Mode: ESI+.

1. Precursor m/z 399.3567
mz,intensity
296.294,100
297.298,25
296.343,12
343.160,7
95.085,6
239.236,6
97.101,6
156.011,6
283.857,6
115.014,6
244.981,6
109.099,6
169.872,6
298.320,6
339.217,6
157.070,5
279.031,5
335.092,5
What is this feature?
C23H47N2O3+; most likely C23H46N2O3 as [M+H]+. No structure assigned. Class: Carboxylic acids and derivatives. (p = 0.95). RT = 6.7 min.
Fragment ions: 296.294 = C19H38NO+; 239.236 = C16H31O+; 97.101 = C7H13+; 95.085 = C7H11+
Possible structures for C23H46N2O3 [M+H]+ (probability): pendecamaine, CCCCCCCCCCCCCCCC(=O)NCCC[N+](C)(C)CC(=O)[O-] 49%; none of these 51%

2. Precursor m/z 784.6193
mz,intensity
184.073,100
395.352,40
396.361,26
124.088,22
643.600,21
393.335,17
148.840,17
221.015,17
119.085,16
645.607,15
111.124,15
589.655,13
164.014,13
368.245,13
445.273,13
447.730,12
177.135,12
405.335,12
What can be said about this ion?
Level 4: C45H87NO7P+. RT = 9.6 min.
Fragment ions: 643.600 = C43H79O3+; 445.273 = C23H42O6P+; 405.335 = C26H45O3+; 396.361 = C28H46N+; 395.352 = C25H47O3+; 393.335 = C25H45O3+; 184.073 = C5H15NO4P+; 119.085 = C9H11+

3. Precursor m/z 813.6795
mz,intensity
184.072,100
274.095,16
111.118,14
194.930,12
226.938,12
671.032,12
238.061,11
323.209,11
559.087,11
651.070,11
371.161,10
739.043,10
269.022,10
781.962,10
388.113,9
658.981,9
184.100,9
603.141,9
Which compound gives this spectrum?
SM 42:2;O2, C47H93N2O6P, [M+H]+; sphingomyelin by its class-specific fragments. RT = 6.8 min.
Fragment ions: 323.209 = C14H32N2O4P+

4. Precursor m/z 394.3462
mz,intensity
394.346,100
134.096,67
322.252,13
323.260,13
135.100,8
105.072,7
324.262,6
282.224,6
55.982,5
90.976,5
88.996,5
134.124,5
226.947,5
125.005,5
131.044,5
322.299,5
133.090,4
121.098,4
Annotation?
C28H44N+; most likely C28H43N as [M+H]+. No structure assigned. Class: Benzene and substituted derivatives. (p = 0.96). RT = 10.6 min.
Fragment ions: 394.346 = precursor; 323.260 = C23H33N+•; 322.252 = C23H32N+ (C5H12 lost); 134.096 = C9H12N+
Possible structures for C28H43N [M+H]+ (probability): DODPA, CC(C)(C)CC(C)(C)c1ccc(Nc2ccc(C(C)(C)CC(C)(C)C)cc2)cc1 30%; CCC(C)CC(C)(C)c1ccc(Nc2ccc(C(C)(C)CC(C)(C)C)cc2)cc1 7%; none of these 63%

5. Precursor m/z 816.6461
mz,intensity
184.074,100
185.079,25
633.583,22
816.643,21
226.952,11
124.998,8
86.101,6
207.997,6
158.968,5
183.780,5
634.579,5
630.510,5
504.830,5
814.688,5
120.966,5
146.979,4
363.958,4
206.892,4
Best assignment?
C46H91NO8P+; most likely C46H90NO8P as [M+H]+. No structure assigned. Class: Glycerophospholipids. (p = 0.98). RT = 13.2 min.
Fragment ions: 816.643 = precursor; 634.579 = C40H76NO4+; 633.583 = C41H77O4+; 184.074 = C5H15NO4P+; 158.968 = CH4O7P+

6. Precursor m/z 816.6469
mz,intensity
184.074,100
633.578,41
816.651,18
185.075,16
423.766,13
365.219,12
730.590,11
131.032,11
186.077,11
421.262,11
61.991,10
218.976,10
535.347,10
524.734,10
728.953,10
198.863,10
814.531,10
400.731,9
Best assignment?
Lipid: PC 38:1 (C46H90NO8P, [M+H]+). RT = 10.2 min.
Fragment ions: 816.651 = precursor; 730.590 = C45H81NO4P+ (CH10O4 lost); 365.219 = C20H31NO5+•; 184.074 = C5H15NO4P+

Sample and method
Instrument: maXis
Run type: pooled QC
Method: C18 reverse phase, ESI positive, maXis impact HD
Data set: GF vs. SPF Mouse Duodenum
Repository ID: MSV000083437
